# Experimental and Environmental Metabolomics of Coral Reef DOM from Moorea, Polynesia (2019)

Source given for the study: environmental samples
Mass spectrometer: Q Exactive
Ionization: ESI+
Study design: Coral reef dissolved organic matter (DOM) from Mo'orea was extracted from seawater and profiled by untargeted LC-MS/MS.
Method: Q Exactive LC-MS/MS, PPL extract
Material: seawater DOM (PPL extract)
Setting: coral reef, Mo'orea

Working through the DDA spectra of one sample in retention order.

{"spectrum": 1, "parent_mz": 363.1651, "charge_state": "1+", "rt_seconds": 379, "x": [81.0700,87.0442,93.0699,95.0856,105.0547,109.0649,119.0856,155.0704,173.0810,191.0915,271.1697,299.1648,327.1600,345.1713], "int": [10.06,100.00,8.28,8.07,16.43,8.51,8.20,44.17,22.77,14.28,8.91,10.79,11.15,15.39], "label": ["C6H9+","C4H7O2+","C7H9+","C7H11+","C4H9O3+","C7H9O+","C9H11+","C8H11O3+","C8H13O4+","C8H15O5+","","","",""]}
Likely formula C16H26O9 ([M+H]+, ion C16H27O9+). Class: Carboxylic acids and derivatives. Estimated probability 0.94.
Possible structures for C16H26O9 [M+H]+ (probability): CC(O)CC(=O)OC(C)CC(=O)OC(C)CC(=O)OC(C)CC(=O)O: 0.50; other: 0.50

{"spectrum": 2, "parent_mz": 256.1544, "charge_state": "1+", "rt_seconds": 380, "x": [93.0699,107.0855,111.0440,119.0856,121.1012,125.0597,147.1168,149.1326,175.1118,177.1274,193.1223,203.1066,221.1173,239.1279], "int": [5.62,10.72,5.57,9.83,32.45,13.31,22.57,15.17,26.25,13.31,14.64,12.05,17.68,100.00], "label": ["C7H9+","C8H11+","C6H7O2+","C9H11+","","C7H9O2+","C11H15+","C11H17+","C12H15O+","C12H17O+","C12H17O2+","C13H15O2+","C13H17O3+","C13H19O4+"]}
Likely formula C13H18O4 ([M+NH4]+, ion C13H22NO4+). Estimated probability 0.93.
Possible structures for C13H18O4 [M+NH4]+ (probability): CC12CCC(O)(CC=CC3CC(=O)OC3C1)O2: 0.05; CC12CCC(=O)C(CCC(=O)O)C1CCC2=O: 0.05; other: 0.90

{"spectrum": 3, "parent_mz": 207.1016, "charge_state": "1+", "rt_seconds": 380, "x": [105.0699,107.0855,119.0856,133.0649,133.1012,147.0805,147.1168,149.0962,161.0962,161.1326,165.1274,189.0910,189.1273,207.1013], "int": [34.45,20.67,31.18,18.13,24.34,100.00,27.51,31.08,28.44,17.86,15.09,18.25,20.65,30.44], "label": ["C8H9+","C8H11+","C9H11+","C9H9O+","C10H13+","C10H11O+","","C10H13O+","C11H13O+","","","C12H13O2+","","C12H15O3+ precursor"]}
Ion formula C12H15O3+; adduct and structure open. Estimated probability 1.00.

{"spectrum": 4, "parent_mz": 223.0965, "charge_state": "1+", "rt_seconds": 381, "x": [81.0701,93.0699,95.0856,107.0855,121.1012,135.0805,145.1012,149.0961,159.1170,163.0755,163.1118,163.1481,177.1274,205.1224], "int": [16.22,21.59,16.36,85.21,22.16,93.95,16.10,15.30,15.91,100.00,35.47,34.79,16.37,23.56], "label": ["C6H9+","C7H9+","C7H11+","C8H11+","","C9H11O+","C11H13+","C10H13O+","","C10H11O2+","","","",""]}
Ion formula C12H15O4+; adduct and structure open. Estimated probability 1.00.

{"spectrum": 5, "parent_mz": 396.2014, "charge_state": "1+", "rt_seconds": 384, "x": [269.1537,287.1642,297.1486,301.1435,315.1592,319.1542,325.1437,333.1700,343.1541,343.1911,361.1273,361.1648,379.1370,379.1757], "int": [19.51,18.43,28.08,19.27,54.59,17.27,17.92,42.46,55.91,19.82,18.44,100.00,17.30,75.20], "label": ["C18H21O2+","C18H23O3+","C19H21O3+","C18H21O4+","C19H23O4+","C18H23O5+","C20H21O4+","C19H25O5+","C20H23O5+","","","C20H25O6+","","C20H27O7+"]}
Likely formula C20H26O7 ([M+NH4]+, ion C20H30NO7+). Estimated probability 0.95.

{"spectrum": 6, "parent_mz": 339.1804, "charge_state": "1+", "rt_seconds": 384, "x": [95.0856,107.0855,109.0648,109.1013,111.0440,121.1012,123.0805,145.1013,257.1537,261.1486,275.1642,303.1591,321.1699,339.1787], "int": [73.19,71.14,78.22,61.04,70.80,63.82,76.66,67.04,63.04,73.34,64.16,98.10,100.00,82.81], "label": ["C7H11+","C8H11+","C7H9O+","C8H13+","C6H7O2+","","C8H11O+","C11H13+","C17H21O2+","C16H21O3+","C17H23O3+","C18H23O4+","C18H25O5+","C18H27O6+ precursor"]}
Ion formula C18H27O6+; adduct and structure open. Estimated probability 0.94.

{"spectrum": 7, "parent_mz": 257.1284, "charge_state": "1+", "rt_seconds": 387, "x": [129.0547,161.0962,179.1068,184.1121,200.0941,201.1388,207.1016,212.1071,228.0890,229.0969,229.1332,241.0973,242.1050,257.1287], "int": [8.59,7.31,11.83,7.11,10.07,8.38,11.04,18.27,35.11,35.03,63.92,7.37,45.75,100.00], "label": ["","C11H13O+","C11H15O2+","C13H14N+","C12H12N2O+•","C13H17N2+","","C14H14NO+","C13H12N2O2+•","C13H13N2O2+","C14H17N2O+","C14H13N2O2+","C14H14N2O2+•","C15H17N2O2+ precursor"]}
Ion formula C15H17N2O2+; adduct and structure open. Estimated probability 1.00.

{"spectrum": 8, "parent_mz": 470.2960, "charge_state": "1+", "rt_seconds": 387, "x": [81.0700,87.0441,89.0598,99.0441,99.0805,117.0547,133.0859,143.1067,215.1274,259.1545,303.1808,417.1946,435.2108,453.2684], "int": [26.66,17.21,79.93,100.00,31.69,9.34,76.17,31.27,30.05,10.27,26.54,10.58,11.05,15.91], "label": ["C6H9+","C4H7O2+","C4H9O2+","C5H7O2+","C6H11O+","C5H9O3+","C6H13O3+","C8H15O2+","C11H19O4+","","","","","C21H41O10+"]}
Likely formula C21H40O10 ([M+NH4]+, ion C21H44NO10+). Estimated probability 0.91.

{"spectrum": 9, "parent_mz": 323.1853, "charge_state": "1+", "rt_seconds": 387, "x": [109.0648,109.1012,119.0855,137.0961,151.0753,159.1168,167.0704,203.1064,235.1326,259.1693,287.1642,305.1384,305.1747,323.1845], "int": [32.18,100.00,29.52,29.69,58.50,29.03,47.53,29.10,46.73,33.72,43.12,29.00,62.16,95.36], "label": ["C7H9O+","C8H13+","C9H11+","C9H13O+","C9H11O2+","C12H15+","C9H11O3+","C13H15O2+","C14H19O3+","C17H23O2+","C18H23O3+","","C18H25O4+","C18H27O5+ precursor"]}
Ion formula C18H27O5+; adduct and structure open. Estimated probability 1.00.

{"spectrum": 10, "parent_mz": 293.1383, "charge_state": "1+", "rt_seconds": 389, "x": [81.0700,85.0649,99.0440,101.0597,109.0648,127.0753,149.0597,167.0703,187.1116,215.1067,229.1224,239.1066,257.1172,275.1279], "int": [61.91,79.69,38.65,33.15,46.48,48.27,43.55,100.00,61.13,35.69,93.02,46.09,89.60,91.41], "label": ["C6H9+","C5H9O+","C5H7O2+","C5H9O2+","C7H9O+","C7H11O2+","C9H9O2+","C9H11O3+","C13H15O+","C14H15O2+","C15H17O2+","C16H15O2+","C16H17O3+","C16H19O4+"]}
Ion formula C16H21O5+; adduct and structure open. Estimated probability 1.00.

{"spectrum": 11, "parent_mz": 279.1227, "charge_state": "1+", "rt_seconds": 390, "x": [97.0648,141.0546,149.0598,159.1169,165.1274,187.1116,193.0495,201.0909,215.1068,219.1017,233.1172,243.1015,261.1122,279.1227], "int": [29.96,58.94,29.30,23.41,38.72,22.69,32.50,26.56,92.43,35.47,74.12,73.73,100.00,43.80], "label": ["C6H9O+","C7H9O3+","C9H9O2+","C12H15+","C11H17O+","C13H15O+","C10H9O4+","C13H13O2+","C14H15O2+","C13H15O3+","C14H17O3+","C15H15O3+","C15H17O4+","C15H19O5+ precursor"]}
Ion formula C15H19O5+; adduct and structure open. Estimated probability 1.00.

{"spectrum": 12, "parent_mz": 211.1691, "charge_state": "1+", "rt_seconds": 390, "x": [95.0855,99.0440,107.0855,109.0648,109.1011,113.0960,119.0855,133.1012,135.0804,135.1167,147.1168,151.1118,193.1223,211.1690], "int": [23.78,100.00,19.70,18.04,17.05,14.97,16.13,20.32,28.32,42.85,16.85,21.42,17.37,30.98], "label": ["C7H11+","C5H7O2+","C8H11+","C7H9O+","C8H13+","C7H13O+","","C10H13+","","C10H15+","C11H15+","C10H15O+","","C13H23O2+ precursor"]}
Ion formula C13H23O2+; adduct and structure open. Estimated probability 1.00.

{"spectrum": 13, "parent_mz": 382.2798, "charge_state": "1+", "rt_seconds": 391, "x": [97.0648,115.0753,117.0910,127.0753,175.1329,231.1595,301.1438,319.1542,329.1387,329.1754,347.1489,347.1862,365.1596,365.1973], "int": [24.07,100.00,36.57,17.43,10.71,7.28,8.61,9.39,17.30,10.27,21.36,13.89,17.90,7.34], "label": ["C6H9O+","C6H11O2+","C6H13O2+","C7H11O2+","C9H19O3+","","","","","","","","",""]}
Likely formula C18H36O7 ([M+NH4]+, ion C18H40NO7+). Estimated probability 0.96.

{"spectrum": 14, "parent_mz": 243.1590, "charge_state": "1+", "rt_seconds": 392, "x": [95.0855,105.0699,107.0855,109.0648,119.0856,133.1012,147.1169,151.1118,161.1326,165.1275,189.1274,193.1223,207.1380,225.1482], "int": [6.67,6.17,5.87,5.42,7.57,6.66,14.62,5.82,10.02,100.00,8.27,9.64,25.32,17.07], "label": ["C7H11+","C8H9+","C8H11+","C7H9O+","C9H11+","C10H13+","C11H15+","C10H15O+","C12H17+","C11H17O+","C13H17O+","C12H17O2+","C13H19O2+","C13H21O3+"]}
Likely formula C13H22O4 ([M+H]+, ion C13H23O4+). Estimated probability 0.76.

{"spectrum": 15, "parent_mz": 225.1485, "charge_state": "1+", "rt_seconds": 392, "x": [97.0648,109.0648,119.0855,123.0804,125.0597,147.0804,147.1168,149.0961,151.0754,165.0910,165.1274,189.1273,207.1379,225.1478], "int": [16.06,100.00,11.74,12.16,9.78,11.28,12.38,10.58,13.49,15.15,19.87,10.25,19.37,18.37], "label": ["C6H9O+","C7H9O+","C9H11+","C8H11O+","C7H9O2+","C10H11O+","C11H15+","C10H13O+","C9H11O2+","C10H13O2+","C11H17O+","C13H17O+","C13H19O2+","C13H21O3+ precursor"]}
Ion formula C13H21O3+; adduct and structure open. Estimated probability 1.00. Co-elutes with 14, which gives this ion as a fragment: possibly formed in the source.

{"spectrum": 16, "parent_mz": 309.1695, "charge_state": "1+", "rt_seconds": 393, "x": [101.0597,145.1011,157.1012,159.1169,185.1324,217.0861,227.1429,231.1018,245.1537,249.1123,255.1380,273.1487,291.1593,309.1695], "int": [86.13,82.57,48.63,53.37,58.40,58.69,69.63,58.69,76.37,47.12,58.20,100.00,81.93,48.02], "label": ["C5H9O2+","C11H13+","C12H13+","C12H15+","C14H17+","","C16H19O+","C14H15O3+","C16H21O2+","C14H17O4+","C17H19O2+","C17H21O3+","C17H23O4+","C17H25O5+ precursor"]}
Likely formula C17H24O5 ([M+H]+, ion C17H25O5+). Estimated probability 0.74.

{"spectrum": 17, "parent_mz": 255.1590, "charge_state": "1+", "rt_seconds": 393, "x": [81.0336,93.0699,95.0855,107.0855,109.0648,123.0803,127.0389,135.0804,177.0911,177.1273,191.1430,195.1379,219.1380,237.1485], "int": [69.04,23.13,25.85,26.42,24.95,29.15,63.09,26.56,21.22,24.48,69.92,33.15,53.61,100.00], "label": ["C5H5O+","C7H9+","C7H11+","C8H11+","C7H9O+","C8H11O+","C6H7O3+","C9H11O+","C11H13O2+","C12H17O+","C13H19O+","C12H19O2+","C14H19O2+","C14H21O3+"]}
Ion formula C14H23O4+; adduct and structure open. Estimated probability 1.00.

{"spectrum": 18, "parent_mz": 398.2172, "charge_state": "1+", "rt_seconds": 393, "x": [103.0753,117.0546,117.0910,131.0703,141.0909,363.1803], "int": [15.39,5.72,6.40,100.00,13.18,4.47], "label": ["C5H11O2+","C5H9O3+","C6H13O2+","C6H11O3+","C8H13O2+","C20H27O6+"]}
Likely formula C20H28O7 ([M+NH4]+, ion C20H32NO7+). Estimated probability 0.98.

{"spectrum": 19, "parent_mz": 251.1640, "charge_state": "1+", "rt_seconds": 393, "x": [85.0649,93.0699,107.0855,111.0804,123.0804,133.1011,151.1117,159.1169,169.1223,191.1066,205.1222,233.1171,233.1536,251.1640], "int": [22.03,38.96,21.52,29.42,27.95,43.16,27.27,30.96,71.88,22.00,59.72,28.10,44.73,100.00], "label": ["C5H9O+","C7H9+","C8H11+","C7H11O+","C8H11O+","C10H13+","C10H15O+","C12H15+","C10H17O2+","C12H15O2+","C13H17O2+","","C15H21O2+","C15H23O3+ precursor"]}
Likely formula C15H22O3 ([M+H]+, ion C15H23O3+). Estimated probability 0.83.

{"spectrum": 20, "parent_mz": 251.1278, "charge_state": "1+", "rt_seconds": 394, "x": [93.0699,105.0699,111.0804,123.0804,133.1011,149.0961,151.1117,159.1168,169.1223,191.1066,205.1223,233.1173,233.1539,251.1273], "int": [54.41,32.41,34.14,37.56,60.03,31.11,32.01,40.90,73.89,40.15,100.00,62.78,63.95,54.07], "label": ["C7H9+","C8H9+","C7H11O+","C8H11O+","C10H13+","C10H13O+","C10H15O+","C12H15+","C10H17O2+","C12H15O2+","C13H17O2+","C14H17O3+","","C14H19O4+ precursor"]}
Ion formula C14H19O4+; adduct and structure open. Estimated probability 1.00.

{"spectrum": 21, "parent_mz": 207.1379, "charge_state": "1+", "rt_seconds": 395, "x": [105.0699,119.0855,121.0648,123.0804,133.0648,133.1011,147.0804,147.1168,149.0961,161.0961,161.1324,163.1117,189.1273,207.1378], "int": [13.83,16.89,34.94,17.29,36.35,11.38,12.45,15.19,32.69,11.13,11.55,100.00,27.00,49.66], "label": ["C8H9+","C9H11+","C8H9O+","C8H11O+","C9H9O+","C10H13+","C10H11O+","C11H15+","C10H13O+","C11H13O+","C12H17+","C11H15O+","C13H17O+","C13H19O2+ precursor"]}
Ion formula C13H19O2+; adduct and structure open. Estimated probability 1.00.

{"spectrum": 22, "parent_mz": 205.1222, "charge_state": "1+", "rt_seconds": 395, "x": [101.0598,105.0699,107.0856,119.0856,131.0856,145.0649,145.1012,147.1168,159.1169,163.1117,173.0291,177.1274,187.1115,205.1224], "int": [24.34,26.73,23.94,32.06,37.89,31.49,61.43,23.00,70.61,31.32,23.71,34.20,33.15,100.00], "label": ["C5H9O2+","C8H9+","C8H11+","C9H11+","C10H11+","C10H9O+","C11H13+","C11H15+","C12H15+","C11H15O+","","C12H17O+","C13H15O+","C13H17O2+ precursor"]}
Ion formula C13H17O2+; adduct and structure open. Estimated probability 1.00.

{"spectrum": 23, "parent_mz": 514.3218, "charge_state": "1+", "rt_seconds": 395, "x": [81.0701,87.0442,89.0598,99.0441,99.0805,117.0547,133.0859,143.1068,177.1122,195.1222,215.1271,303.1806,347.2076,497.2966], "int": [11.95,10.93,67.24,100.00,24.43,5.20,49.61,7.73,8.97,4.36,4.97,9.51,5.32,9.85], "label": ["C6H9+","C4H7O2+","C4H9O2+","C5H7O2+","C6H11O+","C5H9O3+","C6H13O3+","C8H15O2+","C8H17O4+","C8H19O5+","C11H19O4+","","","C23H45O11+"]}
Likely formula C23H44O11 ([M+NH4]+, ion C23H48NO11+). Estimated probability 0.96.

{"spectrum": 24, "parent_mz": 558.3480, "charge_state": "1+", "rt_seconds": 395, "x": [81.0701,87.0442,89.0598,95.0856,99.0441,99.0804,107.0856,109.0650,117.0547,133.0860,187.1329,541.3206], "int": [10.08,7.07,25.49,4.19,100.00,17.05,4.72,4.13,5.11,11.09,5.54,5.13], "label": ["C6H9+","C4H7O2+","C4H9O2+","C7H11+","C5H7O2+","C6H11O+","C8H11+","C7H9O+","C5H9O3+","C6H13O3+","C10H19O3+","C25H49O12+"]}
Likely formula C25H48O12 ([M+NH4]+, ion C25H52NO12+). Class: Carboxylic acids and derivatives. Estimated probability 0.94.

{"spectrum": 25, "parent_mz": 351.1802, "charge_state": "1+", "rt_seconds": 396, "x": [93.0699,95.0491,107.0855,109.0648,109.1012,119.0855,145.1013,147.0441,153.0547,207.1013,287.1652,315.1599,333.1707,351.1808], "int": [61.62,62.45,85.21,70.65,58.79,69.78,59.13,99.07,67.58,60.06,69.34,78.03,100.00,95.41], "label": ["C7H9+","C6H7O+","C8H11+","C7H9O+","C8H13+","C9H11+","C11H13+","C9H7O2+","C8H9O3+","C12H15O3+","C18H23O3+","C19H23O4+","C19H25O5+","C19H27O6+ precursor"]}
Ion formula C19H27O6+; adduct and structure open. Estimated probability 0.99.

{"spectrum": 26, "parent_mz": 197.1171, "charge_state": "1+", "rt_seconds": 396, "x": [79.0544,81.0700,109.0648,109.1011,111.0440,119.0855,123.0803,133.1011,137.0960,151.1117,153.0910,165.0910,179.1066,197.1169], "int": [18.79,74.56,100.00,23.24,87.55,23.66,64.79,20.17,88.48,89.84,87.16,72.31,45.65,42.87], "label": ["C6H7+","C6H9+","C7H9O+","C8H13+","C6H7O2+","C9H11+","C8H11O+","C10H13+","C9H13O+","C10H15O+","C9H13O2+","C10H13O2+","C11H15O2+","C11H17O3+ precursor"]}
Ion formula C11H17O3+; adduct and structure open. Estimated probability 1.00.

{"spectrum": 27, "parent_mz": 223.1329, "charge_state": "1+", "rt_seconds": 397, "x": [81.0700,93.0699,95.0855,107.0855,119.0855,121.1011,135.1168,145.1012,153.1274,159.1169,163.1118,177.1274,205.1223,223.1327], "int": [9.38,15.78,10.46,20.73,10.19,23.65,16.49,29.64,24.60,10.80,100.00,12.95,14.14,19.84], "label": ["C6H9+","C7H9+","C7H11+","C8H11+","C9H11+","","C10H15+","C11H13+","C10H17O+","C12H15+","C11H15O+","C12H17O+","C13H17O2+","C13H19O3+ precursor"]}
Ion formula C13H19O3+; adduct and structure open. Estimated probability 1.00.

{"spectrum": 28, "parent_mz": 335.1853, "charge_state": "1+", "rt_seconds": 397, "x": [81.0700,93.0699,95.0856,107.0856,109.1013,119.0855,133.1012,145.1012,159.1168,271.1693,299.1642,317.1385,317.1751,335.1854], "int": [50.44,46.46,52.98,58.89,44.97,46.36,47.36,43.29,41.06,51.90,79.88,46.00,100.00,90.72], "label": ["C6H9+","C7H9+","C7H11+","C8H11+","C8H13+","C9H11+","C10H13+","C11H13+","C12H15+","C18H23O2+","C19H23O3+","","C19H25O4+","C19H27O5+ precursor"]}
Ion formula C19H27O5+; adduct and structure open. Estimated probability 1.00.

{"spectrum": 29, "parent_mz": 305.1959, "charge_state": "1+", "rt_seconds": 398, "x": [81.0336,95.0855,113.0961,123.0440,141.0546,151.1117,155.0703,157.0860,159.1168,177.1273,191.1430,219.1380,237.1485,251.1641], "int": [51.81,26.29,22.07,20.58,49.37,100.00,20.97,25.05,20.73,82.08,56.69,53.91,50.15,58.59], "label": ["C5H5O+","C7H11+","C7H13O+","C7H7O2+","C7H9O3+","C10H15O+","C8H11O3+","C8H13O3+","C12H15+","C12H17O+","C13H19O+","C14H19O2+","C14H21O3+","C15H23O3+"]}
Likely formula C15H28O6 ([M+H]+, ion C15H29O6+). Estimated probability 0.92.

{"spectrum": 30, "parent_mz": 384.2015, "charge_state": "1+", "rt_seconds": 398, "x": [104.0620,107.0855,117.0910,152.0289,182.9803,285.1487,289.1436,303.1590,321.1698,331.1537,331.1909,349.1644,349.2015,367.1753], "int": [56.74,28.69,31.79,29.93,28.83,34.62,25.76,57.67,53.03,54.00,38.38,100.00,32.62,63.38], "label": ["C8H8+•","C8H11+","C6H13O2+","","","C18H21O3+","C17H21O4+","C18H23O4+","C18H25O5+","C19H23O5+","","C19H25O6+","","C19H27O7+"]}
Ion formula C19H30NO7+; adduct and structure open. Estimated probability 1.00.

{"spectrum": 31, "parent_mz": 365.1960, "charge_state": "1+", "rt_seconds": 399, "x": [81.0701,93.0699,95.0855,107.0855,109.1012,119.0855,121.1011,133.1012,145.1012,157.1013,329.1747,347.1486,347.1861,365.1976], "int": [64.21,67.82,69.29,77.78,60.60,60.35,67.04,65.09,61.28,64.89,73.63,69.38,100.00,80.57], "label": ["C6H9+","C7H9+","C7H11+","C8H11+","C8H13+","C9H11+","","C10H13+","C11H13+","C12H13+","C20H25O4+","","C20H27O5+","C20H29O6+ precursor"]}
Likely formula C20H28O6 ([M+H]+, ion C20H29O6+). Estimated probability 0.88.

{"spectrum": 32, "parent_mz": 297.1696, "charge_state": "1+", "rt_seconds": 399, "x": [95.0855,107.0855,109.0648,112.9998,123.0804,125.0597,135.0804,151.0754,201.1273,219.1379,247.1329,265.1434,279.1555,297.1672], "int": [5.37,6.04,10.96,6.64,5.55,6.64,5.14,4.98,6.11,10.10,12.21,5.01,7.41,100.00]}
No annotation.

{"spectrum": 33, "parent_mz": 253.1434, "charge_state": "1+", "rt_seconds": 400, "x": [95.0855,107.0855,119.0855,133.1012,147.1169,151.0755,175.1118,189.1274,193.1223,207.1380,217.1227,235.1329,235.1691,253.1436], "int": [35.64,48.73,46.12,41.31,41.14,52.64,43.85,41.58,62.06,37.55,42.80,82.91,44.97,100.00], "label": ["C7H11+","C8H11+","C9H11+","C10H13+","C11H15+","C9H11O2+","C12H15O+","C13H17O+","C12H17O2+","C13H19O2+","C14H17O2+","C14H19O3+","","C14H21O4+ precursor"]}
Ion formula C14H21O4+; adduct and structure open. Estimated probability 0.99.
